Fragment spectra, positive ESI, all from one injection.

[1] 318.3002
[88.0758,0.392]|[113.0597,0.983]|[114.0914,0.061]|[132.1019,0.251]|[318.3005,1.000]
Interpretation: Ion formula probably C18H40NO3+. Elutes at 563 s.
Fragment ions: 318.3005 C18H40NO3+ (precursor) | 132.1019 C6H14NO2+ | 114.0914 C6H12NO+ | 113.0597 C6H9O2+ | 88.0758 C4H10NO+

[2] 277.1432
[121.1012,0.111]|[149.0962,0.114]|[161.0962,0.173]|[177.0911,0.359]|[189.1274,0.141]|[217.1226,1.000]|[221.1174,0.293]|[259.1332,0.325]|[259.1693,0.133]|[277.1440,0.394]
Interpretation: The ion is C16H21O4+. Elutes at 560 s.
Fragment ions: 277.1440 C16H21O4+ (precursor) | 259.1332 C16H19O3+ loss of H2O | 221.1174 C13H17O3+ loss of C3H4O | 217.1226 C14H17O2+ loss of C2H4O2 | 189.1274 C13H17O+ loss of C3H4O3 | 177.0911 C11H13O2+ | 161.0962 C11H13O+ | 149.0962 C10H13O+ | 121.1012 C9H13+

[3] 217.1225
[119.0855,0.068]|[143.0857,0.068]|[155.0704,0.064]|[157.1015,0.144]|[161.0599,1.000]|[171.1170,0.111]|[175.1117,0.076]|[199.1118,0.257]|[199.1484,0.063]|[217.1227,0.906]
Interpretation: The ion is C14H17O2+. Elutes at 552 s.
Fragment ions: 217.1227 C14H17O2+ (precursor) | 199.1118 C14H15O+ loss of H2O | 175.1117 C12H15O+ loss of C2H2O | 171.1170 C13H15+ loss of CH2O2 | 161.0599 C10H9O2+ loss of C4H8 | 157.1015 C12H13+ loss of C2H4O2 | 143.0857 C11H11+ loss of C3H6O2 | 119.0855 C9H11+ loss of C5H6O2

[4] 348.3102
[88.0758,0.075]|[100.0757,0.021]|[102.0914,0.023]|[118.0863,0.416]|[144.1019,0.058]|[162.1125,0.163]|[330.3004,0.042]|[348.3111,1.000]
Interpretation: C19H42NO4+; most likely C19H41NO4 as [M+H]+. No structure assigned. Likely class: Organooxygen compounds. Elutes at 557 s.
Structure candidates for C19H41NO4 [M+H]+, most likely first: 1-[bis(2-hydroxyethyl)amino]-3-dodecoxypropan-2-ol, CCCCCCCCCCCCOCC(O)CN(CCO)CCO (0.47) | something else (0.53)
Fragment ions: 348.3111 C19H42NO4+ (precursor) | 330.3004 C19H40NO3+ loss of H2O | 162.1125 C7H16NO3+ | 144.1019 C7H14NO2+ | 118.0863 C5H12NO2+ | 102.0914 C5H12NO+ | 100.0757 C5H10NO+ | 88.0758 C4H10NO+

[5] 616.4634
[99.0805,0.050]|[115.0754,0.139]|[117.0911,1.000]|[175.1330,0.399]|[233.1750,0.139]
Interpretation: PPG (10), CC(O)COC(C)COC(C)COC(C)COC(C)COC(C)COC(C)COC(C)COC(C)COC(C)CO or a close isomer (C30H62O11, [M+NH4]+). Likely class: Organooxygen compounds. Elutes at 554 s.
Structure candidates for C30H62O11 [M+NH4]+, most likely first: PPG (10), CC(O)COC(C)COC(C)COC(C)COC(C)COC(C)COC(C)COC(C)COC(C)COC(C)CO (0.48) | CC(O)COC(C)COC(C)COC(C)COC(C)COCC(C)OCC(C)OCC(C)OCC(C)OCC(C)O (0.10) | something else (0.42)
Fragment ions: 233.1750 C12H25O4+ | 175.1330 C9H19O3+ | 117.0911 C6H13O2+ | 115.0754 C6H11O2+ | 99.0805 C6H11O+

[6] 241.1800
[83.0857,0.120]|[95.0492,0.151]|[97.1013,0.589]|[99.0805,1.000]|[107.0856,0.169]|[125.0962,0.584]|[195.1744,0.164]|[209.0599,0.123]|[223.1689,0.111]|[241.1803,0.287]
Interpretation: The ion is C14H25O3+. Elutes at 576 s.
Fragment ions: 241.1803 C14H25O3+ (precursor) | 223.1689 C14H23O2+ loss of H2O | 195.1744 C13H23O+ loss of CH2O2 | 125.0962 C8H13O+ | 107.0856 C8H11+ | 99.0805 C6H11O+ | 97.1013 C7H13+ | 95.0492 C6H7O+ | 83.0857 C6H11+

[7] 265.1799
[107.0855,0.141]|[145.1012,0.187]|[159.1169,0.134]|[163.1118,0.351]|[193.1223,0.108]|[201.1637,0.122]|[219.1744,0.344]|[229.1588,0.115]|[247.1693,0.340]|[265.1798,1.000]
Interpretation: The ion is C16H25O3+. Elutes at 550 s.
Fragment ions: 265.1798 C16H25O3+ (precursor) | 247.1693 C16H23O2+ loss of H2O | 229.1588 C16H21O+ loss of 2 H2O | 219.1744 C15H23O+ loss of CH2O2 | 201.1637 C15H21+ loss of CH2O2 + H2O | 193.1223 C12H17O2+ loss of C4H8O | 163.1118 C11H15O+ | 159.1169 C12H15+ | 145.1012 C11H13+ | 107.0855 C8H11+

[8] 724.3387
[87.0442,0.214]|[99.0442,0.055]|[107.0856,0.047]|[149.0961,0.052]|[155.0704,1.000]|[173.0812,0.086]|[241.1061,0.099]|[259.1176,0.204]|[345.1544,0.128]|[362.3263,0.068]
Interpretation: C32H54NO17+; most likely C32H50O17 as [M+NH4]+. No structure assigned. Likely class: Carboxylic acids and derivatives. Elutes at 569 s.
Structure candidates for C32H50O17 [M+NH4]+, most likely first: CC(O)CC(=O)OC(C)CC(=O)OC(C)CC(=O)OC(C)CC(=O)OC(C)CC(=O)OC(C)CC(=O)OC(C)CC(=O)OC(C)CC(=O)O (in silico) (0.24) | something else (0.76)
Fragment ions: 362.3263 C20H44NO4+ | 345.1544 C16H25O8+ | 259.1176 C12H19O6+ | 173.0812 C8H13O4+ | 155.0704 C8H11O3+ | 149.0961 C10H13O+ | 107.0856 C8H11+ | 99.0442 C5H7O2+ | 87.0442 C4H7O2+

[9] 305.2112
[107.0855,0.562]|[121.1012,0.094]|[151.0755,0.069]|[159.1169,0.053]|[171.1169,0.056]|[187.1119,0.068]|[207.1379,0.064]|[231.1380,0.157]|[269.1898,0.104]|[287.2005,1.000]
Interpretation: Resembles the [M+H]+ spectrum of parthenolide (C=C1C(=O)OC2C1CCC(C)=CCCC1(C)OC21, m/z 249.1485); the precursor differs by +C4H8. Likely C19H28O3, observed as [M+H]+. The formula is firmer than the structure. Elutes at 569 s.
Fragment ions: 287.2005 C19H27O2+ loss of H2O | 269.1898 C19H25O+ loss of 2 H2O | 231.1380 C15H19O2+ loss of C4H10O | 207.1379 C13H19O2+ loss of C6H10O | 171.1169 C13H15+ | 159.1169 C12H15+ | 151.0755 C9H11O2+ | 121.1012 C9H13+ | 107.0855 C8H11+

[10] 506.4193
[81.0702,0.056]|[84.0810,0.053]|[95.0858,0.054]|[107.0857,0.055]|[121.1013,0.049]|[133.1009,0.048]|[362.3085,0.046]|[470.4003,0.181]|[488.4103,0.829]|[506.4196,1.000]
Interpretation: The ion is C31H56NO4+. Elutes at 560 s.
Fragment ions: 506.4196 C31H56NO4+ (precursor) | 488.4103 C31H54NO3+ loss of H2O | 470.4003 C31H52NO2+ loss of 2 H2O | 133.1009 C10H13+ | 121.1013 C9H13+ | 107.0857 C8H11+ | 95.0858 C7H11+ | 84.0810 C5H10N+ | 81.0702 C6H9+

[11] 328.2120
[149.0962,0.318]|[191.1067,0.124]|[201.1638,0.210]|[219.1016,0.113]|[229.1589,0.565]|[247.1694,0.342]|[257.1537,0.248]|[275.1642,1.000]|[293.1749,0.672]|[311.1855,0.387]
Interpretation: C17H30NO5+; most likely C17H26O5 as [M+NH4]+. No structure assigned. Elutes at 551 s.
Fragment ions: 311.1855 C17H27O5+ loss of NH3 | 293.1749 C17H25O4+ loss of H2O + NH3 | 275.1642 C17H23O3+ loss of 2 H2O + NH3 | 257.1537 C17H21O2+ loss of H9NO3 | 247.1694 C16H23O2+ loss of CH7NO3 | 229.1589 C16H21O+ loss of CH9NO4 | 201.1638 C15H21+ | 149.0962 C10H13O+

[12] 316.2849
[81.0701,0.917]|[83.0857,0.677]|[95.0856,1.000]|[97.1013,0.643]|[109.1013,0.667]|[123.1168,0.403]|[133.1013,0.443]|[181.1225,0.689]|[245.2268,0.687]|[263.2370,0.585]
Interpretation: The ion is C18H38NO3+. Elutes at 576 s.
Fragment ions: 263.2370 C18H31O+ loss of 2 H2O + NH3 | 245.2268 C18H29+ loss of H9NO3 | 133.1013 C10H13+ | 123.1168 C9H15+ | 109.1013 C8H13+ | 97.1013 C7H13+ | 95.0856 C7H11+ | 83.0857 C6H11+ | 81.0701 C6H9+

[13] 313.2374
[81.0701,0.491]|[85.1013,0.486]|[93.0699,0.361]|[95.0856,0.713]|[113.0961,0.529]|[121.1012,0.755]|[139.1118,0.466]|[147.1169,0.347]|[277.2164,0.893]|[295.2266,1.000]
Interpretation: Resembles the [M+H-H2O]+ spectrum of FA 18:2;O3 (m/z 311.2217); the precursor differs by +H2. Ion formula C18H33O4+. The scaffold is a hypothesis. Elutes at 549 s.
Fragment ions: 295.2266 C18H31O3+ loss of H2O | 277.2164 C18H29O2+ loss of 2 H2O | 147.1169 C11H15+ | 139.1118 C9H15O+ | 121.1012 C9H13+ | 113.0961 C7H13O+ | 95.0856 C7H11+ | 93.0699 C7H9+ | 85.1013 C6H13+ | 81.0701 C6H9+

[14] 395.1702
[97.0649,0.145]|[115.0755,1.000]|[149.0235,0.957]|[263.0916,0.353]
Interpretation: C20H27O8+; most likely C20H26O8 as [M+H]+. No structure assigned. Elutes at 550 s.
Structure candidates for C20H26O8 [M+H]+, most likely first: 6-[2-(5-carboxypentoxycarbonyl)benzoyl]oxyhexanoic acid, O=C(O)CCCCCOC(=O)c1ccccc1C(=O)OCCCCCC(=O)O (0.11) | CC1(C)OCC(COC(=O)c2ccccc2C(=O)OCC2COC(C)(C)O2)O1 (0.08) | something else (0.81)
Fragment ions: 263.0916 C14H15O5+ | 149.0235 C8H5O3+ | 115.0755 C6H11O2+ | 97.0649 C6H9O+

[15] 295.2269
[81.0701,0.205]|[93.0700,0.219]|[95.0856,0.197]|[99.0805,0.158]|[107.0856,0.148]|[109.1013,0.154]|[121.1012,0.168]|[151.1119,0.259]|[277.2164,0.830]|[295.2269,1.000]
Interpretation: The ion is C18H31O3+. Elutes at 548 s.
Fragment ions: 295.2269 C18H31O3+ (precursor) | 277.2164 C18H29O2+ loss of H2O | 151.1119 C10H15O+ | 121.1012 C9H13+ | 109.1013 C8H13+ | 107.0856 C8H11+ | 99.0805 C6H11O+ | 95.0856 C7H11+ | 93.0700 C7H9+ | 81.0701 C6H9+

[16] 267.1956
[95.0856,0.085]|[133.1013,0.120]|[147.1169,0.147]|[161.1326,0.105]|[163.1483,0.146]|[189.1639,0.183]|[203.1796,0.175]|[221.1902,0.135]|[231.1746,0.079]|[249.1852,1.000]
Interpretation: Level 3: related to the [M+H-H2O]+ ion of 12,15-dihydroxy-7-methyl-8-oxabicyclo[11.3.0]hexadeca-2,10-dien-9-one, CC1CCCC=CC2CC(O)CC2C(O)C=CC(=O)O1, with +H4 (+4.0313 Da). That gives C16H27O3+. Probably four more hydrogens; the site is not known. Treat the relationship as a lead only. Elutes at 547 s.
Fragment ions: 249.1852 C16H25O2+ loss of H2O | 231.1746 C16H23O+ loss of 2 H2O | 221.1902 C15H25O+ loss of CH2O2 | 203.1796 C15H23+ loss of CH2O2 + H2O | 189.1639 C14H21+ loss of C2H6O3 | 163.1483 C12H19+ | 161.1326 C12H17+ | 147.1169 C11H15+ | 133.1013 C10H13+ | 95.0856 C7H11+

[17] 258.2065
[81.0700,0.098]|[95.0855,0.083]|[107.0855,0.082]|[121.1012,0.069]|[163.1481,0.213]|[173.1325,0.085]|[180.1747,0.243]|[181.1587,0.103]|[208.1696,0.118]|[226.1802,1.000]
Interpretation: The ion is C14H28NO3+. Likely class: Fatty Acyls. Elutes at 551 s.
Fragment ions: 226.1802 C13H24NO2+ loss of CH4O | 208.1696 C13H22NO+ loss of CH6O2 | 181.1587 C12H21O+ loss of C2H7NO2 | 180.1747 C12H22N+ loss of C2H6O3 | 173.1325 C13H17+ loss of CH11NO3 | 163.1481 C12H19+ loss of C2H9NO3 | 121.1012 C9H13+ | 107.0855 C8H11+ | 95.0855 C7H11+ | 81.0700 C6H9+

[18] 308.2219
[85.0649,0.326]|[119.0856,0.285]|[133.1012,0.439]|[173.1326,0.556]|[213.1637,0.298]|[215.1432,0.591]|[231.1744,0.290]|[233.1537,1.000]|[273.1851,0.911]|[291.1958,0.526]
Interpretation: The ion is C18H30NO3+. Elutes at 566 s.
Fragment ions: 291.1958 C18H27O3+ loss of NH3 | 273.1851 C18H25O2+ loss of H2O + NH3 | 233.1537 C15H21O2+ loss of C3H9NO | 231.1744 C16H23O+ loss of C2H7NO2 | 215.1432 C15H19O+ loss of C3H11NO2 | 213.1637 C16H21+ loss of C2H9NO3 | 173.1326 C13H17+ | 133.1012 C10H13+ | 119.0856 C9H11+ | 85.0649 C5H9O+

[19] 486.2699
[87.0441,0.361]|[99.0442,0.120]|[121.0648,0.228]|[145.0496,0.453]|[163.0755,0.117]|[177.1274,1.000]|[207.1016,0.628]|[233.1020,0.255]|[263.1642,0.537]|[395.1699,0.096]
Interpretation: C24H40NO9+; most likely C24H36O9 as [M+NH4]+. No structure assigned. Likely class: Benzene and substituted derivatives. Elutes at 569 s.
Fragment ions: 263.1642 C16H23O3+ | 233.1020 C10H17O6+ | 207.1016 C12H15O3+ | 177.1274 C12H17O+ | 163.0755 C10H11O2+ | 145.0496 C6H9O4+ | 121.0648 C8H9O+ | 99.0442 C5H7O2+ | 87.0441 C4H7O2+

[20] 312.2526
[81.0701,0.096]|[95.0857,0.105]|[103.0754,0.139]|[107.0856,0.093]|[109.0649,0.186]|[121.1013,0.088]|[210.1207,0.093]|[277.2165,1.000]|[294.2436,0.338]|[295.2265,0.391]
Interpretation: The ion is C18H34NO3+. Elutes at 561 s.
Fragment ions: 295.2265 C18H31O3+ loss of NH3 | 294.2436 C18H32NO2+ loss of H2O | 277.2165 C18H29O2+ loss of H2O + NH3 | 121.1013 C9H13+ | 109.0649 C7H9O+ | 107.0856 C8H11+ | 103.0754 C5H11O2+ | 95.0857 C7H11+ | 81.0701 C6H9+

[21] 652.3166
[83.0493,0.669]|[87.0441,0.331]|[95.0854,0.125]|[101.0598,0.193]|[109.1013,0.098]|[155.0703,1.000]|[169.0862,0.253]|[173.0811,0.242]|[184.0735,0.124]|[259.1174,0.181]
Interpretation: C29H50NO15+; most likely C29H46O15 as [M+NH4]+. No structure assigned. Likely class: Carboxylic acids and derivatives. Elutes at 563 s.
Fragment ions: 259.1174 C12H19O6+ | 184.0735 C9H12O4+• | 173.0811 C8H13O4+ | 169.0862 C9H13O3+ | 155.0703 C8H11O3+ | 109.1013 C8H13+ | 101.0598 C5H9O2+ | 95.0854 C7H11+ | 87.0441 C4H7O2+ | 83.0493 C5H7O+

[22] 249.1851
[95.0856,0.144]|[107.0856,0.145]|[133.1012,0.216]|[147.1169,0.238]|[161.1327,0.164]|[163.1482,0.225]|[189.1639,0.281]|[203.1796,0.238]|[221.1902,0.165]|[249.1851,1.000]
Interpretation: The ion is C16H25O2+. Elutes at 545 s.
Fragment ions: 249.1851 C16H25O2+ (precursor) | 221.1902 C15H25O+ loss of CO | 203.1796 C15H23+ loss of CH2O2 | 189.1639 C14H21+ loss of C2H4O2 | 163.1482 C12H19+ loss of C4H6O2 | 161.1327 C12H17+ loss of C4H8O2 | 147.1169 C11H15+ | 133.1012 C10H13+ | 107.0856 C8H11+ | 95.0856 C7H11+

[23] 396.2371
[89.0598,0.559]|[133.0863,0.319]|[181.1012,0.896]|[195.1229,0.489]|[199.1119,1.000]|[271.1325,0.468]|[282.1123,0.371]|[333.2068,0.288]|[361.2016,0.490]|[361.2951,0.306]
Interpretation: C21H34NO6+; most likely C21H30O6 as [M+NH4]+. No structure assigned. Elutes at 556 s.
Fragment ions: 361.2016 C21H29O5+ loss of H2O + NH3 | 333.2068 C20H29O4+ loss of CH5NO2 | 199.1119 C14H15O+ | 195.1229 C8H19O5+ | 181.1012 C14H13+

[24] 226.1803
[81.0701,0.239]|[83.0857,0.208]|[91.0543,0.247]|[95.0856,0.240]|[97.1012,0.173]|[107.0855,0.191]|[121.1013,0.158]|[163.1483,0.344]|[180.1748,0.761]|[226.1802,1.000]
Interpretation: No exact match. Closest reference: Brassylic acid, O=C(O)CCCCCCCCCCCC(=O)O ([M+H-H2O]+ 227.1642), shifted by -0.9840 (+HN -O). That gives C13H24NO2+. The scaffold is a hypothesis. Elutes at 551 s.
Fragment ions: 226.1802 C13H24NO2+ (precursor) | 180.1748 C12H22N+ loss of CH2O2 | 163.1483 C12H19+ loss of CH5NO2 | 121.1013 C9H13+ | 107.0855 C8H11+ | 97.1012 C7H13+ | 95.0856 C7H11+ | 91.0543 C7H7+ | 83.0857 C6H11+ | 81.0701 C6H9+

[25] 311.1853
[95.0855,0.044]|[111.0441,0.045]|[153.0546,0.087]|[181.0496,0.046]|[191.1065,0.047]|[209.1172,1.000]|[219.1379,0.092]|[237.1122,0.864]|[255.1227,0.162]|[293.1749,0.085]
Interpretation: Ion formula probably C17H27O5+. Elutes at 564 s.
Fragment ions: 293.1749 C17H25O4+ loss of H2O | 255.1227 C13H19O5+ loss of C4H8 | 237.1122 C13H17O4+ loss of C4H10O | 219.1379 C14H19O2+ loss of C3H8O3 | 209.1172 C12H17O3+ | 191.1065 C12H15O2+ | 181.0496 C9H9O4+ | 153.0546 C8H9O3+ | 111.0441 C6H7O2+ | 95.0855 C7H11+

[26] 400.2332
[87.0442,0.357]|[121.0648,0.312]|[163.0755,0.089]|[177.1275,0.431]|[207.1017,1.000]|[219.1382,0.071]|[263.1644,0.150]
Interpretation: C20H34NO7+; most likely C20H30O7 as [M+NH4]+. No structure assigned. Likely class: Benzene and substituted derivatives. Elutes at 545 s.
Structure candidates for C20H30O7 [M+NH4]+, most likely first: Cc1cc(CCC(=O)OCCOCCOCC(=O)O)cc(C(C)(C)C)c1O (in silico) (0.10) | something else (0.90)
Fragment ions: 263.1644 C16H23O3+ | 219.1382 C14H19O2+ | 207.1017 C12H15O3+ | 177.1275 C12H17O+ | 163.0755 C10H11O2+ | 121.0648 C8H9O+ | 87.0442 C4H7O2+

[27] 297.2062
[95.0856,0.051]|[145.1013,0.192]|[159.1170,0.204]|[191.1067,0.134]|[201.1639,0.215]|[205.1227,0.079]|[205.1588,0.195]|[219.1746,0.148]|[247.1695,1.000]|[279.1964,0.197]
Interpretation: The ion is C17H29O4+. Elutes at 559 s.
Fragment ions: 279.1964 C17H27O3+ loss of H2O | 247.1695 C16H23O2+ loss of CH6O2 | 219.1746 C15H23O+ loss of C2H6O3 | 205.1588 C14H21O+ loss of C3H8O3 | 201.1639 C15H21+ loss of C2H8O4 | 159.1170 C12H15+ | 145.1013 C11H13+ | 95.0856 C7H11+

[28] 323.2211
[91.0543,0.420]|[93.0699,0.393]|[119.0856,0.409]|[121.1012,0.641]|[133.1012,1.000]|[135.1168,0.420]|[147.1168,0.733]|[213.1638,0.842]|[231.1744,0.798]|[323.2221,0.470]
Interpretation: The ion is C19H31O4+. Elutes at 557 s.
Fragment ions: 323.2221 C19H31O4+ (precursor) | 231.1744 C16H23O+ loss of C3H8O3 | 213.1638 C16H21+ | 147.1168 C11H15+ | 135.1168 C10H15+ | 133.1012 C10H13+ | 121.1012 C9H13+ | 119.0856 C9H11+ | 93.0699 C7H9+ | 91.0543 C7H7+

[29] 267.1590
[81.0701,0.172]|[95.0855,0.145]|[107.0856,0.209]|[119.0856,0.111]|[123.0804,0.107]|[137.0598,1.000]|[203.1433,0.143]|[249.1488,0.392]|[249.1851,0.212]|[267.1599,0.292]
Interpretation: The ion is C15H23O4+. Elutes at 565 s.
Fragment ions: 267.1599 C15H23O4+ (precursor) | 249.1488 C15H21O3+ loss of H2O | 203.1433 C14H19O+ loss of CH2O2 + H2O | 137.0598 C8H9O2+ | 123.0804 C8H11O+ | 119.0856 C9H11+ | 107.0856 C8H11+ | 95.0855 C7H11+ | 81.0701 C6H9+

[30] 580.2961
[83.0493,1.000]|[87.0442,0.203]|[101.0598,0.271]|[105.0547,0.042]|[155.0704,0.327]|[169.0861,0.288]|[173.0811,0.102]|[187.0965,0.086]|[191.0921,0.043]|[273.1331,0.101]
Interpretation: C26H46NO13+; most likely C26H42O13 as [M+NH4]+. No structure assigned. Likely class: Carboxylic acids and derivatives. Elutes at 555 s.
Fragment ions: 273.1331 C13H21O6+ | 191.0921 C8H15O5+ | 187.0965 C9H15O4+ | 173.0811 C8H13O4+ | 169.0861 C9H13O3+ | 155.0704 C8H11O3+ | 105.0547 C4H9O3+ | 101.0598 C5H9O2+ | 87.0442 C4H7O2+ | 83.0493 C5H7O+

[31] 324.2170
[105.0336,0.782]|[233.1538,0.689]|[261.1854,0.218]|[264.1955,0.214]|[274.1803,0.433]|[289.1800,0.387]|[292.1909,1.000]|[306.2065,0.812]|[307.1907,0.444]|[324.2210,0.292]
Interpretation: The ion is C18H30NO4+. Elutes at 547 s.
Fragment ions: 324.2210 C18H30NO4+ (precursor) | 307.1907 C18H27O4+ loss of NH3 | 306.2065 C18H28NO3+ loss of H2O | 292.1909 C17H26NO3+ loss of CH4O | 289.1800 C18H25O3+ loss of H2O + NH3 | 274.1803 C17H24NO2+ loss of CH6O2 | 264.1955 C16H26NO2+ loss of C2H4O2 | 261.1854 C17H25O2+ loss of CH5NO2 | 233.1538 C15H21O2+ loss of C3H9NO2 | 105.0336 C7H5O+

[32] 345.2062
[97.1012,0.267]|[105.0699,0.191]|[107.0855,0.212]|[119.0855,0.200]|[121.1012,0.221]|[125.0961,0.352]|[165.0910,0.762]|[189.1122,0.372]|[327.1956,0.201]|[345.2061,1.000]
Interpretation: The ion is C21H29O4+. Elutes at 568 s.
Fragment ions: 345.2061 C21H29O4+ (precursor) | 327.1956 C21H27O3+ loss of H2O | 189.1122 C9H17O4+ | 165.0910 C10H13O2+ | 125.0961 C8H13O+ | 121.1012 C9H13+ | 119.0855 C9H11+ | 107.0855 C8H11+ | 105.0699 C8H9+ | 97.1012 C7H13+

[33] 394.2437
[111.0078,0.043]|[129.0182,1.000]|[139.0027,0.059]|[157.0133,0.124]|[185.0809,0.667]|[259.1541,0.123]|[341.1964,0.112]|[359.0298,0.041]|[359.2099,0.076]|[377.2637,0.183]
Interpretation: C18H36NO8+; most likely C18H32O8 as [M+NH4]+. No structure assigned. Likely class: Carboxylic acids and derivatives. Elutes at 572 s.
Fragment ions: 341.1964 C18H29O6+ loss of 2 H2O + NH3 | 259.1541 C13H23O5+ | 185.0809 C9H13O4+ | 157.0133 C6H5O5+ | 129.0182 C5H5O4+ | 111.0078 C5H3O3+

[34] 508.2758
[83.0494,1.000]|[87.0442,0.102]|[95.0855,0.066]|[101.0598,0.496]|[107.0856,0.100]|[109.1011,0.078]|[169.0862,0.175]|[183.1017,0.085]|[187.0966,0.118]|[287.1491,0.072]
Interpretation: C23H42NO11+; most likely C23H38O11 as [M+NH4]+. No structure assigned. Likely class: Carboxylic acids and derivatives. Elutes at 548 s.
Fragment ions: 287.1491 C14H23O6+ | 187.0966 C9H15O4+ | 183.1017 C10H15O3+ | 169.0862 C9H13O3+ | 109.1011 C8H13+ | 107.0856 C8H11+ | 101.0598 C5H9O2+ | 95.0855 C7H11+ | 87.0442 C4H7O2+ | 83.0494 C5H7O+

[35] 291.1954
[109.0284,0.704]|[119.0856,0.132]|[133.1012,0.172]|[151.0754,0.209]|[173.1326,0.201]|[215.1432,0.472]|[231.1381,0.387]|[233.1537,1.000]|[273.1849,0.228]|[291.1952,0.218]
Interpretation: The ion is C18H27O3+. Elutes at 564 s.
Fragment ions: 291.1952 C18H27O3+ (precursor) | 273.1849 C18H25O2+ loss of H2O | 233.1537 C15H21O2+ loss of C3H6O | 231.1381 C15H19O2+ loss of C3H8O | 215.1432 C15H19O+ loss of C3H8O2 | 173.1326 C13H17+ | 151.0754 C9H11O2+ | 133.1012 C10H13+ | 119.0856 C9H11+ | 109.0284 C6H5O2+

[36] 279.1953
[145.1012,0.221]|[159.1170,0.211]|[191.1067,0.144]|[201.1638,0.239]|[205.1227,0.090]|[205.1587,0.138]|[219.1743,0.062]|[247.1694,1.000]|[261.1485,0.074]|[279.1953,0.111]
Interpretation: The ion is C17H27O3+. Elutes at 558 s.
Fragment ions: 279.1953 C17H27O3+ (precursor) | 247.1694 C16H23O2+ loss of CH4O | 219.1743 C15H23O+ loss of C2H4O2 | 205.1587 C14H21O+ loss of C3H6O2 | 205.1227 C13H17O2+ loss of C4H10O | 201.1638 C15H21+ loss of C2H6O3 | 191.1067 C12H15O2+ loss of C5H12O | 159.1170 C12H15+ | 145.1012 C11H13+

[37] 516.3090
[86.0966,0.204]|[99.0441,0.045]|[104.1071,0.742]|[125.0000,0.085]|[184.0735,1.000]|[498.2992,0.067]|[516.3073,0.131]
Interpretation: LPC 18:4, C26H46NO7P, [M+H]+; lysophosphatidylcholine by its class-specific fragments. Double-bond position and branching are not determined. Elutes at 577 s.
Fragment ions: 516.3073 C26H47NO7P+ (precursor) | 498.2992 C26H45NO6P+ loss of H2O | 184.0735 C5H15NO4P+ | 125.0000 C2H6O4P+ | 104.1071 C5H14NO+ | 99.0441 C5H7O2+ | 86.0966 C5H12N+

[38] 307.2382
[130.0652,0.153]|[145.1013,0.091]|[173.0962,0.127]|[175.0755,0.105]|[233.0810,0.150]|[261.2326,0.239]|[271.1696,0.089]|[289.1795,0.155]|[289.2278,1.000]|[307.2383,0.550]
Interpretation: C18H31N2O2+; most likely C18H30N2O2 as [M+H]+. No structure assigned. Elutes at 544 s.
Fragment ions: 307.2383 C18H31N2O2+ (precursor) | 289.2278 C18H29N2O+ loss of H2O | 261.2326 C17H29N2+ loss of CH2O2 | 145.1013 C11H13+ | 130.0652 C9H8N+

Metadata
Source given for the study: environmental samples
Acquired on: Q Exactive
Study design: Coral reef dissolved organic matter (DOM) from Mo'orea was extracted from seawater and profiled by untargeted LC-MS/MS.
Setting: coral reef, Mo'orea
Method: Q Exactive LC-MS/MS, PPL extract
Material: seawater DOM (PPL extract)
Data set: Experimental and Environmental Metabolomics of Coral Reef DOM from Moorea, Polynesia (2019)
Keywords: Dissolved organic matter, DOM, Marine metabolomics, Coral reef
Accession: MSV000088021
